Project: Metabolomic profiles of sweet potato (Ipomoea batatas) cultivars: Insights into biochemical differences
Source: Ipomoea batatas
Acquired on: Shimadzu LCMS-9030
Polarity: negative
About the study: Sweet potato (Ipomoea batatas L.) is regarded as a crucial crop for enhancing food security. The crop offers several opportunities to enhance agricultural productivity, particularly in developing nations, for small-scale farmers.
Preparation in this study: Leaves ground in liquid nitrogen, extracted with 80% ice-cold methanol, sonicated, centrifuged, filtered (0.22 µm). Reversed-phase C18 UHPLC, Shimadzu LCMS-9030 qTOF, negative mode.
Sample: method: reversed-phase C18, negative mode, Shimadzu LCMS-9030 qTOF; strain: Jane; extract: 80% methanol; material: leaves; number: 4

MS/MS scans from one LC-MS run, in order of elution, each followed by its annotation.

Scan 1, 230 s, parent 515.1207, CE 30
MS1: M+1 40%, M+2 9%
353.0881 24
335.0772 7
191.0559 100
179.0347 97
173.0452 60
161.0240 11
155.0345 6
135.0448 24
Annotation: Fragment formulas: 191.0559 C7H11O6-, 179.0347 C9H7O4-. The ion is C25H23O12-. Class: Organooxygen compounds. May be an in-source fragment.

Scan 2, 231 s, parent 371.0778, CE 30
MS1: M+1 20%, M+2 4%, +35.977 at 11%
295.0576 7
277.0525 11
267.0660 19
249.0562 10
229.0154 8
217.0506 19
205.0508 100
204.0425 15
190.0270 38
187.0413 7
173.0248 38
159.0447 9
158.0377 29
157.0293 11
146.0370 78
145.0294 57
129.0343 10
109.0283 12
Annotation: Likely formula C19H16O8 ([M-H]-, ion C19H15O8-).
Ranked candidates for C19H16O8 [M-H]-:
  COC(=O)C1OC(=O)C(=Cc2ccc(O)c(O)c2)C1c1ccc(O)c(O)c1 (0.07)
  COC(=O)C1C(=Cc2ccc(O)c(O)c2)C(=O)OC1c1ccc(O)c(O)c1 (in silico) (0.07)
  not listed (0.86)

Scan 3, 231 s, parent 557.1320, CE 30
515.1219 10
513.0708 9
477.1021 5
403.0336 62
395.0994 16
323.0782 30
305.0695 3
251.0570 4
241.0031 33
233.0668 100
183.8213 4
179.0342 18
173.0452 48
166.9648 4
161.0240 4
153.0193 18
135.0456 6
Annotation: Main product ions: 233.0668 C9H13O7-, 173.0452 C7H9O5-. Likely formula C27H26O13 ([M-H]-, ion C27H25O13-).
Ranked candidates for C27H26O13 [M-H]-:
  CC(=O)OC1CC(O)(C(=O)O)CC(OC(=O)C=Cc2ccc(O)c(O)c2)C1OC(=O)C=Cc1ccc(O)c(O)c1 (in silico) (0.06)
  CC(=O)OC1C(OC(=O)C=Cc2ccc(O)c(O)c2)CC(O)(C(=O)O)CC1OC(=O)C=Cc1ccc(O)c(O)c1 (in silico) (0.05)
  not listed (0.89)

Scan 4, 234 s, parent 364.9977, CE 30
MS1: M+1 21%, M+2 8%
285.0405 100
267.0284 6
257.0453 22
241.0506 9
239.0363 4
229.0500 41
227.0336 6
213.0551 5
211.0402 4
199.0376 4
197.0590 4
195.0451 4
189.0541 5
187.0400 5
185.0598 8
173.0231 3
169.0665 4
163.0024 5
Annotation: Peaks explained: 285.0405 C15H9O6-, 257.0453 C14H9O5-, 241.0506 C14H9O4-, 229.0500 C13H9O4-. The ion is C15H9O9S-.

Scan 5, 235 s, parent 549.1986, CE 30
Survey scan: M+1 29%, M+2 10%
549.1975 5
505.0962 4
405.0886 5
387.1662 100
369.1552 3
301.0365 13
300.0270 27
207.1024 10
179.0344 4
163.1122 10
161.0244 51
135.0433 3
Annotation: Assigned ions: 387.1662 C18H27O9-, 207.1024 C12H15O3-, 163.1122 C11H15O-, 161.0244 C9H5O3-. The ion is C27H33O12-.

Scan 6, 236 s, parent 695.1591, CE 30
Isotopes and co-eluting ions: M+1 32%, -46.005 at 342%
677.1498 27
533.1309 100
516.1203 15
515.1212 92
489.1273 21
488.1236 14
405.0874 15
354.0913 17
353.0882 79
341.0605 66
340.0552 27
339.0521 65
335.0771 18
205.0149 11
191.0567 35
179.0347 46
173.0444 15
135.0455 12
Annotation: Assigned ions: 533.1309 C25H25O13-, 515.1212 C25H23O12-, 353.0882 C16H17O9-, 339.0521 C18H11O7-. The ion is C34H31O16-. Class: Organooxygen compounds.

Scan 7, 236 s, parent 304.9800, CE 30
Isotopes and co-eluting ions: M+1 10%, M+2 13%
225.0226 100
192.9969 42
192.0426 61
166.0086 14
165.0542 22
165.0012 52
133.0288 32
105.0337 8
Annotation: Fragment formulas: 225.0226 C10H9O4S-, 192.9969 C9H5O3S-, 165.0012 C8H5O2S-, 133.0288 C8H5O2-. Likely formula C10H10O7S2 ([M-H]-, ion C10H9O7S2-).

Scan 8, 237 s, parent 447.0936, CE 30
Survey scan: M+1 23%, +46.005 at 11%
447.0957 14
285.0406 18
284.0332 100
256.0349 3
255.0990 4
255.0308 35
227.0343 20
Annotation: Fragment formulas: 285.0406 C15H9O6-, 227.0343 C13H7O4-. [M-H]- of Kaempferol-3-O-glucoside (C21H20O11); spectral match. O=c1c(OC2OC(CO)C(O)C(O)C2O)c(-c2ccc(O)cc2)oc2cc(O)cc(O)c12 Stereochemistry is not determined.

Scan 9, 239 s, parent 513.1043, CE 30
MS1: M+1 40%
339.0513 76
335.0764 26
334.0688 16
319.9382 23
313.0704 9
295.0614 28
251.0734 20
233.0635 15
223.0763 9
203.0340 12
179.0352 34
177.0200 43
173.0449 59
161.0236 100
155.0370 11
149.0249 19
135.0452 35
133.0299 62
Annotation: Peaks explained: 339.0513 C18H11O7-, 173.0449 C7H9O5-, 161.0236 C9H5O3-, 133.0299 C8H5O2-. Likely formula C25H22O12 ([M-H]-, ion C25H21O12-).

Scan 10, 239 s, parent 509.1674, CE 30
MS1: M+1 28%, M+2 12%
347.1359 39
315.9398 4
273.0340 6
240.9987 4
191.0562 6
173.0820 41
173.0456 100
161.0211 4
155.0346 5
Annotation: Assigned ions: 173.0820 C8H13O4-, 173.0456 C7H9O5-. Likely formula C24H30O12 ([M-H]-, ion C24H29O12-). Class: Organooxygen compounds.

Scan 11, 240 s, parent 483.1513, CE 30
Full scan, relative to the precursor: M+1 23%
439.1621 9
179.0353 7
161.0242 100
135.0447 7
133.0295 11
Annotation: Likely formula C22H28O12 ([M-H]-, ion C22H27O12-). Class: Cinnamic acids and derivatives.

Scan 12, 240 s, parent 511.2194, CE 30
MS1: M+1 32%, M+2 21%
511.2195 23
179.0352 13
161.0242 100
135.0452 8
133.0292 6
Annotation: Peaks explained: 179.0352 C9H7O4-, 161.0242 C9H5O3-, 135.0452 C8H7O2-, 133.0292 C8H5O2-. Likely formula C25H36O11 ([M-H]-, ion C25H35O11-).

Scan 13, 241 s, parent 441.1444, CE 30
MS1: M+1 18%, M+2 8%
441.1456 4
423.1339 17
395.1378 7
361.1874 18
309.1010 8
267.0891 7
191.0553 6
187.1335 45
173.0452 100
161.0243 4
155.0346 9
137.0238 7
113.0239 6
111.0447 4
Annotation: Main product ions: 423.1339 C17H27O10S-, 361.1874 C17H29O8-, 309.1010 C12H21O7S-, 187.1335 C10H19O3-, 173.0452 C7H9O5-, 155.0346 C7H7O4-. The ion is C17H29O11S-. Class: Organooxygen compounds.

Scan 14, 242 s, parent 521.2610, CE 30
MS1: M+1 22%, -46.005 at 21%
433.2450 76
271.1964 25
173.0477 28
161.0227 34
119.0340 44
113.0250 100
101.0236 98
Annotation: Assigned ions: 433.2450 C21H37O9-, 119.0340 C4H7O4-, 113.0250 C5H5O3-, 101.0236 C4H5O3-. The ion is C24H41O12-.

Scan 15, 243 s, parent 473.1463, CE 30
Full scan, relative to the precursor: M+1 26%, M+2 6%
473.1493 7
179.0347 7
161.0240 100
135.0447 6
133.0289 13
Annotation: Peaks explained: 179.0347 C9H7O4-, 161.0240 C9H5O3-, 133.0289 C8H5O2-. Likely formula C24H26O10 ([M-H]-, ion C24H25O10-).

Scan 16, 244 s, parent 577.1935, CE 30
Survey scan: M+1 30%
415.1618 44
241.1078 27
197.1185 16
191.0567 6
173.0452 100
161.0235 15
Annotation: Fragments: 415.1618 C19H27O10-, 173.0452 C7H9O5-. Likely formula C28H34O13 ([M-H]-, ion C28H33O13-).

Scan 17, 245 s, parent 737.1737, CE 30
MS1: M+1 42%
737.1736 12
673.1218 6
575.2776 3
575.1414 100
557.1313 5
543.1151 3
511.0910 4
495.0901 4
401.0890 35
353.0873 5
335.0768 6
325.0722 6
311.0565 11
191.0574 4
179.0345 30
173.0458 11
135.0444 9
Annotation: Fragments: 575.1414 C27H27O14-, 401.0890 C20H17O9-, 179.0345 C9H7O4-, 173.0458 C7H9O5-. Likely formula C36H34O17 ([M-H]-, ion C36H33O17-).

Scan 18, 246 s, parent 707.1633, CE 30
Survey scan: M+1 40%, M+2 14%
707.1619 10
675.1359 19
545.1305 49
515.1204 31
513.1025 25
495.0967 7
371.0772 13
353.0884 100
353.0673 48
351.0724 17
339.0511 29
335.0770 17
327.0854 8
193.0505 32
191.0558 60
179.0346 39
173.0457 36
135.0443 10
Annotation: Main product ions: 545.1305 C26H25O13-, 353.0884 C16H17O9-, 353.0673 C19H13O7-, 191.0558 C7H11O6-. Likely formula C35H32O16 ([M-H]-, ion C35H31O16-).

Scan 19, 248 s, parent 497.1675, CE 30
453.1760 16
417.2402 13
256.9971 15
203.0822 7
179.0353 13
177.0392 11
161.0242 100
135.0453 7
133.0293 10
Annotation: Fragment formulas: 453.1760 C22H29O10-, 179.0353 C9H7O4-, 177.0392 C6H9O6-, 161.0242 C9H5O3-, 135.0453 C8H7O2-, 133.0293 C8H5O2-. The ion is C23H29O12-.

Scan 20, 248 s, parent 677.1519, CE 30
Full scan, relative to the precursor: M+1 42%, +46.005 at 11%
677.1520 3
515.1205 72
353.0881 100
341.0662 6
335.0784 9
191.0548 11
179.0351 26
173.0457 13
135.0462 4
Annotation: The precursor loses C9H6O3 (a caffeoyl unit) to 515.1205. Diagnostic: 191.0548 quinate, 179.0351 caffeate. C34H30O15, seen as [M-H]-. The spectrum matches 3,4,5-tricaffeoylquinic acid, O=C(C=Cc1ccc(O)c(O)c1)OC1CC(O)(C(=O)O)CC(OC(=O)C=Cc2ccc(O)c(O)c2)C1OC(=O)C=Cc1ccc(O)c(O)c1 (MSI level 2).
